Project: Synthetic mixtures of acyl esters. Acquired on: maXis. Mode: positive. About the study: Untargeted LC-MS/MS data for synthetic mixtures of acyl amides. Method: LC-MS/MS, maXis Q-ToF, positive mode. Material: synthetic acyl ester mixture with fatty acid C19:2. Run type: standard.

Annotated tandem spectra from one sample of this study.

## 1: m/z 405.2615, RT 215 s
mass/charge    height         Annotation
405.261        100            precursor
249.146        90             C13H22NaO3+ (C9H16O2 lost)
331.224        20             C19H32NaO3+ (C3H6O2 lost)
250.150        13
332.227        8
365.201        4
291.230        4
197.112        4
235.128        3
147.118        3
367.200        3
163.147        3
289.219        2
371.298        2
173.134        2
403.285        2
209.113        2
189.162        2
309.244        2
161.132        2
-> Ion C22H38NaO5+, likely [M+Na]+ of C22H38O5; structure open.

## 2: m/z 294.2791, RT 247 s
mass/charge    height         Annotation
147.116        100
277.253        70             C19H33O+ (NH3 lost)
161.132        70
259.241        53             C19H31+ (H2O + NH3 lost)
175.148        49
149.132        37
151.111        26
177.164        23             C13H21+ (C6H15NO lost)
189.163        23
163.148        22
151.148        19             C11H19+ (C8H17NO lost)
153.127        19
148.120        19
294.280        18             precursor
203.179        17
156.137        16
233.226        15             C17H29+ (C2H7NO lost)
165.164        14             C12H21+ (C7H15NO lost)
278.255        13
162.135        13
179.180        12             C13H23+ (C6H13NO lost)
165.127        11             C11H17O+ (C8H19N lost)
252.267        10             C17H34N+ (C2H2O lost)
207.174        10             C14H23O+ (C5H13N lost)
170.154        10             C10H20NO+ (C9H16 lost)
193.194        10             C14H25+ (C5H11NO lost)
260.245        10
276.271        9
154.123        9              C9H16NO+ (C10H20 lost)
195.174        9              C13H23O+ (C6H13N lost)
193.159        9
191.179        9              C14H23+ (C5H13NO lost)
184.171        8
235.243        8
217.197        8
221.191        8
-> Ion formula C19H36NO+; adduct and structure open.

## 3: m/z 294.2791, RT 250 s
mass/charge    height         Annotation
147.116        100
161.132        94
277.253        66             C19H33O+ (NH3 lost)
259.243        48             C19H31+ (H2O + NH3 lost)
175.147        44
149.131        42
151.148        39             C11H19+ (C8H17NO lost)
151.112        32
177.163        32             C13H21+ (C6H15NO lost)
163.146        31
165.127        27             C11H17O+ (C8H19N lost)
189.164        22
233.225        17             C17H29+ (C2H7NO lost)
148.119        17
170.155        16
203.179        15
154.124        15
294.280        14             precursor
252.265        13
150.137        12
278.256        12
156.139        12
162.134        12
159.119        11
167.141        11
179.142        10             C12H19O+ (C7H17N lost)
235.238        10
168.139        10
165.162        10
266.998        10
145.103        9
179.181        9
153.126        9
196.176        9
283.034        8
181.158        8              C12H21O+ (C7H15N lost)
-> Ion formula C19H36NO+; adduct and structure open.

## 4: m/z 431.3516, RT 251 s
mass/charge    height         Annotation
413.341        100            C28H45O2+ (H2O lost)
161.132        68
147.116        68
163.148        53
215.179        52             C16H23+
201.164        47             C15H21+
175.146        46
149.132        39
189.163        34             C14H21+
249.146        32
163.111        31             C11H15O+
414.345        30
159.117        26             C12H15+
339.268        25
321.256        23
173.131        22             C13H17+
145.101        22
153.127        21
177.127        21             C12H17O+
243.208        20
229.194        20             C17H25+
187.149        18
303.232        17             C20H31O2+ (C8H16O lost)
331.265        17
189.127        15             C13H17O+
263.201        14
185.129        14
151.112        13
251.200        12             C16H27O2+ (C12H20O lost)
249.184        12             C16H25O2+ (C12H22O lost)
429.299        12
216.183        12
157.120        12
149.095        12
357.279        11
237.183        11
-> Level 3: related to the [M+H-H2O]+ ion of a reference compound, COC(=O)CCC(C)C1CCC2C3C(O)CC4CC(O)CCC4(C)C3CCC12C, with +C3H6 (+42.0470 Da). That gives C28H47O3+. The scaffold is a hypothesis.

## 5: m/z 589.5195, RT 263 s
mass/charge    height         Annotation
589.518        100            precursor
277.252        78             C19H33O+
259.241        64             C19H31+
147.116        51
225.110        49
161.132        40
175.148        37
149.132        35
291.233        35
557.383        32
163.147        31
151.111        30
515.333        28
571.508        28             C38H67O3+ (H2O lost)
189.163        26             C14H21+
193.159        25             C13H21O+
165.128        25             C11H17O+
179.143        23             C12H19O+
331.224        22
177.163        22             C13H21+
587.502        18
151.148        18             C11H19+
321.279        17             C21H37O2+
586.491        17
179.180        16             C13H23+
203.179        16             C15H23+
278.257        15
249.145        14
587.398        14
293.243        13
235.242        13             C17H31+
405.372        12             C27H49O2+ (C11H20O2 lost)
307.264        12
207.174        12             C14H23O+
260.245        11
555.366        11
-> Ion formula C38H69O4+; adduct and structure open. Likely class: Fatty Acyls.

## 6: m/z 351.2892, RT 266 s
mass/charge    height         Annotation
291.231        100
193.158        94             C13H21O+ (C9H18O2 lost)
151.111        33
175.147        26
149.132        26
292.234        21
153.128        19
165.126        18             C11H17O+ (C11H22O2 lost)
263.236        18             C18H31O+ (C4H8O2 lost)
273.220        18             C19H29O+ (C3H10O2 lost)
147.117        17
163.147        16
194.161        15
191.144        13
161.133        11
255.209        10             C19H27+ (C3H12O3 lost)
145.100        9
249.186        8
171.119        8
159.118        7
221.153        7              C14H21O2+ (C8H18O lost)
309.242        7              C19H33O3+ (C3H6 lost)
289.219        7
189.162        6
157.104        6
177.128        6
264.243        6
195.136        5
152.111        5
181.120        5
235.166        5
199.146        4
179.142        4              C12H19O+ (C10H20O2 lost)
173.132        4              C13H17+ (C9H22O3 lost)
207.172        4
179.108        4
-> Ion C22H39O3+, likely [M+H]+ of C22H38O3; structure open.

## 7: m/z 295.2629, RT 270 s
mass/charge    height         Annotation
147.116        100
161.132        78
149.131        62
163.149        52
259.241        52             C19H31+ (2 H2O lost)
189.163        36
267.000        35
151.111        33
277.253        31             C19H33O+ (H2O lost)
283.032        31
165.127        30             C11H17O+ (C8H18O lost)
175.147        28
151.147        27             C11H19+ (C8H16O2 lost)
177.163        25             C13H21+ (C6H14O2 lost)
162.136        15
203.178        15
148.120        15
265.019        12
193.158        12             C13H21O+ (C6H14O lost)
179.182        12
225.042        11
153.126        11
233.224        10
207.174        10             C14H23O+ (C5H12O lost)
195.172        10
179.139        10
204.183        10
268.004        9
165.163        9              C12H21+ (C7H14O2 lost)
150.134        9
167.140        9
173.131        8
145.099        8
159.116        8              C12H15+ (C7H20O2 lost)
191.183        7
260.249        7
-> Ion formula C19H35O2+; adduct and structure open.

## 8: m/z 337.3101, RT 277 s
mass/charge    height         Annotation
161.133        100
147.116        95
245.228        62
175.148        56
149.132        49
151.111        41
263.237        40             C18H31O+ (C4H10O lost)
163.148        39
207.173        30
165.126        26             C11H17O+ (C11H24O lost)
179.143        23             C12H19O+ (C10H22O lost)
189.164        23
165.163        21             C12H21+ (C10H20O2 lost)
177.164        20             C13H21+ (C9H20O2 lost)
219.210        18             C16H27+ (C6H14O2 lost)
221.228        18
193.158        14             C13H21O+ (C9H20O lost)
179.177        13
167.143        13             C11H19O+ (C11H22O lost)
176.152        13
181.159        12             C12H21O+ (C10H20O lost)
153.127        11
148.119        11
151.146        11
162.134        9
164.151        8
145.100        7
187.146        7
203.181        7
293.243        6
277.254        6
205.195        6              C15H25+ (C7H16O2 lost)
195.173        6
305.248        6
246.230        5
150.135        5
-> Ion C22H41O2+, likely [M+H]+ of C22H40O2; structure open.

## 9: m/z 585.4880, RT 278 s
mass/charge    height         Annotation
585.488        100            precursor
291.232        67
161.132        24
149.133        18
147.117        17
175.147        17
163.148        14
292.236        14
277.253        13             C19H33O+
567.480        13
189.164        11             C14H21+
259.242        11             C19H31+
225.111        10             C12H17O4+
145.101        10
151.112        9
331.264        9              C22H35O2+
273.221        9              C19H29O+
187.148        9              C14H19+
173.132        8              C13H17+
293.245        8
401.342        7              C27H45O2+ (C11H20O2 lost)
515.336        7
549.466        7              C38H61O2+ (2 H2O lost)
345.279        7              C23H37O2+
201.163        7              C15H21+
159.116        6              C12H15+
387.324        6              C26H43O2+ (C12H22O2 lost)
199.149        6
165.127        6              C11H17O+
415.357        6              C28H47O2+ (C10H18O2 lost)
209.153        6              C13H21O2+
305.248        6              C20H33O2+
235.169        6              C15H23O2+
357.277        6              C24H37O2+
177.163        6              C13H21+
203.178        6              C15H23+
-> Ion formula C38H65O4+; adduct and structure open. Likely class: Fatty Acyls.

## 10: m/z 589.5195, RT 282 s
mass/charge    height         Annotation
277.253        100            C19H33O+
259.242        80             C19H31+
589.520        75             precursor
175.148        40
147.116        39
161.132        39
163.148        30
149.132        28
189.163        27             C14H21+
165.127        26             C11H17O+
179.143        24             C12H19O+
151.111        24
571.509        24             C38H67O3+ (H2O lost)
177.164        24             C13H21+
193.158        21             C13H21O+
278.256        19
207.174        18             C14H23O+
151.148        18             C11H19+
203.179        17             C15H23+
260.245        17
181.158        13             C12H21O+
221.189        13             C15H25O+
153.127        12
193.195        12             C14H25+
165.163        11             C12H21+
235.242        10             C17H31+
179.179        10             C13H23+
321.279        10             C21H37O2+
195.174        10             C13H23O+
233.225        9              C17H29+
572.512        9
293.247        9              C19H33O2+
167.142        9              C11H19O+
553.498        8              C38H65O2+ (2 H2O lost)
419.387        8              C28H51O2+ (C10H18O2 lost)
307.263        7              C20H35O2+
-> Ion formula C38H69O4+; adduct and structure open. Likely class: Fatty Acyls.

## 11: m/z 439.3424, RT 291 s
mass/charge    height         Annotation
163.148        100
173.132        74             C13H17+
209.154        49             C13H21O2+
149.132        44
439.339        34             precursor
153.126        26
191.141        25
437.324        23
254.247        23
147.117        21
177.162        20
203.126        20
187.132        19             C10H19O3+
279.192        18
167.143        15             C11H19O+
145.101        15
195.174        15             C13H23O+
237.224        14
169.123        14             C10H17O2+
210.156        13
157.123        13             C9H17O2+
185.120        13
291.229        12
164.153        11
171.120        10
207.136        9
151.112        9
205.196        9
265.254        8
174.133        8
225.148        8              C13H21O3+
159.118        7
249.142        7
167.111        7
181.161        7
161.132        7
-> Ion C26H47O5+, likely [M+H]+ of C26H46O5; structure open. Likely class: Fatty Acyls.

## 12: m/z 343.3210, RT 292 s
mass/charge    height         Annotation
161.133        100
149.131        77
247.242        69             C18H31+ (C3H12O3 lost)
179.143        54             C12H19O+ (C9H24O2 lost)
163.148        46
153.128        43
265.252        34             C18H33O+ (C3H10O2 lost)
191.179        32
177.163        26             C13H21+ (C8H22O3 lost)
195.174        22
167.142        19             C11H19O+ (C10H24O2 lost)
209.191        18
162.136        17
181.155        17
248.248        14
147.115        14
151.147        14             C11H19+ (C10H24O3 lost)
180.147        9
145.102        9
205.195        8
223.206        8
150.135        7
196.178        7
192.182        7
151.111        7
171.115        6
168.147        6
164.152        6
182.159        5
341.096        5
165.166        5
165.126        5              C11H17O+ (C10H26O2 lost)
263.240        5
266.257        5
207.141        4
163.113        4
-> Ion C21H43O3+, likely [M+H]+ of C21H42O3; structure open.

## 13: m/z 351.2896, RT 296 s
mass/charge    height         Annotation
291.232        100
193.159        74             C13H21O+ (C9H18O2 lost)
151.111        61
165.127        36             C11H17O+ (C11H22O2 lost)
263.238        27             C18H31O+ (C4H8O2 lost)
175.148        27
147.116        25
292.235        24
149.131        24
161.132        23
163.148        14
153.127        14
145.101        12
179.143        11             C12H19O+ (C10H20O2 lost)
194.163        10
159.116        9              C12H15+ (C10H24O3 lost)
221.153        9              C14H21O2+ (C8H18O lost)
185.132        9              C14H17+ (C8H22O3 lost)
173.132        8              C13H17+ (C9H22O3 lost)
273.221        8              C19H29O+ (C3H10O2 lost)
152.115        8
245.224        7
181.122        7              C11H17O2+ (C11H22O lost)
235.168        6              C15H23O2+ (C7H16O lost)
187.148        6              C14H19+ (C8H20O3 lost)
177.127        6              C12H17O+ (C10H22O2 lost)
157.100        6              C12H13+ (C10H26O3 lost)
189.162        6
191.143        6              C13H19O+ (C9H20O2 lost)
149.096        6              C10H13O+
264.239        5
151.148        5              C11H19+
177.164        5              C13H21+ (C9H18O3 lost)
309.241        5              C19H33O3+ (C3H6 lost)
255.209        5
166.129        5
-> Ion C22H39O3+, likely [M+H]+ of C22H38O3; structure open.

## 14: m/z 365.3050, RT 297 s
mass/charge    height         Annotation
193.158        100            C13H21O+ (C10H20O2 lost)
291.233        99
151.111        91
165.128        33             C11H17O+
175.148        30
147.117        29
149.133        28
263.236        27             C18H31O+ (C5H10O2 lost)
285.298        21
177.128        20             C12H17O+ (C11H24O2 lost)
153.126        18
292.236        17
161.132        16
273.221        15
163.148        14
179.143        13             C12H19O+ (C11H22O2 lost)
221.152        13
149.023        13
191.143        12             C13H19O+ (C10H22O2 lost)
149.096        11             C10H13O+
194.159        11
284.294        11
171.115        10
235.169        10             C15H23O2+ (C8H18O lost)
173.132        9              C13H17+ (C10H24O3 lost)
145.101        8
152.115        8
207.175        8              C14H23O+ (C9H18O2 lost)
189.163        8              C14H21+ (C9H20O3 lost)
245.228        7
159.118        7
167.142        6              C11H19O+ (C12H22O2 lost)
187.146        6
207.138        6              C13H19O2+ (C10H22O lost)
199.150        6
255.214        6
-> Ion C23H41O3+, likely [M+H]+ of C23H40O3; structure open.

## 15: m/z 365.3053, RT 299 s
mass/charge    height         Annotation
291.232        100
193.158        75             C13H21O+ (C10H20O2 lost)
151.111        52
149.132        32
147.116        28
165.127        26             C11H17O+
263.236        25             C18H31O+ (C5H10O2 lost)
175.149        24
292.236        21
163.148        16
145.100        14
161.133        14
194.161        13
159.116        12             C12H15+
221.153        12             C14H21O2+ (C9H20O lost)
273.222        11
149.024        11
189.162        10
177.128        9              C12H17O+ (C11H24O2 lost)
309.247        9
179.142        9              C12H19O+ (C11H22O2 lost)
207.138        8              C13H19O2+ (C10H22O lost)
235.170        8
173.132        8              C13H17+ (C10H24O3 lost)
207.172        7
171.114        7
157.100        7              C12H13+
152.118        7
177.164        6              C13H21+ (C10H20O3 lost)
149.097        6
153.126        6
161.094        6
285.298        6
191.142        6              C13H19O+ (C10H22O2 lost)
255.209        6
185.129        5
-> Ion C23H41O3+, likely [M+H]+ of C23H40O3; structure open.

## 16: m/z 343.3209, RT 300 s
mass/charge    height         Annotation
247.242        100            C18H31+ (C3H12O3 lost)
149.132        89
163.148        57
265.253        56             C18H33O+ (C3H10O2 lost)
177.164        43             C13H21+ (C8H22O3 lost)
153.127        38
167.142        35             C11H19O+ (C10H24O2 lost)
191.179        30
181.159        25             C12H21O+ (C9H22O2 lost)
248.245        22
195.174        20
209.189        18
205.194        13
150.136        13
266.256        12
147.116        10
164.151        10
165.164        9              C12H21+ (C9H22O3 lost)
171.137        8              C10H19O2+ (C11H24O lost)
161.131        7
178.166        7
154.129        7
185.152        7              C11H21O2+ (C10H22O lost)
263.239        6
291.231        6
151.110        6
157.122        6              C9H17O2+ (C12H26O lost)
223.207        4
283.260        4
151.146        4
324.324        4
224.212        4
199.170        4
199.207        4
155.140        3
192.178        3
-> Ion C21H43O3+, likely [M+H]+ of C21H42O3; structure open. Likely class: Fatty Acyls.

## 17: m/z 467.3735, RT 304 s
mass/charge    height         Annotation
163.148        100
173.132        86             C13H17+
149.132        57
431.351        54             C28H47O3+ (2 H2O lost)
209.153        52             C13H21O2+
153.127        49
191.142        40             C13H19O+
147.116        38
291.232        27
161.133        23
263.238        23
413.343        21             C28H45O2+ (3 H2O lost)
245.227        21
205.195        20             C15H25+
432.355        20
145.101        18
403.358        17             C27H47O2+ (CH2O2 + H2O lost)
151.111        14
223.204        13             C15H27O+
181.159        11             C12H21O+
174.136        11
164.152        10
449.364        10
465.320        10
175.149        9
179.143        8              C12H19O+
385.346        8              C27H45O+ (CH6O4 lost)
292.238        8
414.346        8
165.127        8              C11H17O+
149.095        8              C10H13O+
177.164        8              C13H21+
165.162        7
210.156        6
189.164        6              C14H21+
150.134        6
-> Ion formula probably C28H51O5+.

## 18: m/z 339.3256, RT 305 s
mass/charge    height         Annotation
149.132        100
247.241        63
163.148        50
153.126        37
265.252        32             C18H33O+ (C4H10O lost)
177.163        32             C13H21+ (C9H22O2 lost)
181.158        24             C12H21O+ (C10H22O lost)
167.142        23             C11H19O+ (C11H24O lost)
195.175        18             C13H23O+ (C9H20O lost)
209.187        17
191.179        17
205.197        15
150.135        15
248.247        13
161.132        12
164.150        9
151.145        9
223.206        8              C15H27O+ (C7H16O lost)
168.145        6
266.257        6
177.128        6
165.087        6
178.171        6
337.349        6
154.130        5
147.114        5
169.156        5
305.214        5
165.164        5              C12H21+ (C10H22O2 lost)
179.178        4              C13H23+ (C9H20O2 lost)
-> Ion C22H43O2+, likely [M+H]+ of C22H42O2; structure open. Likely class: Fatty Acyls.
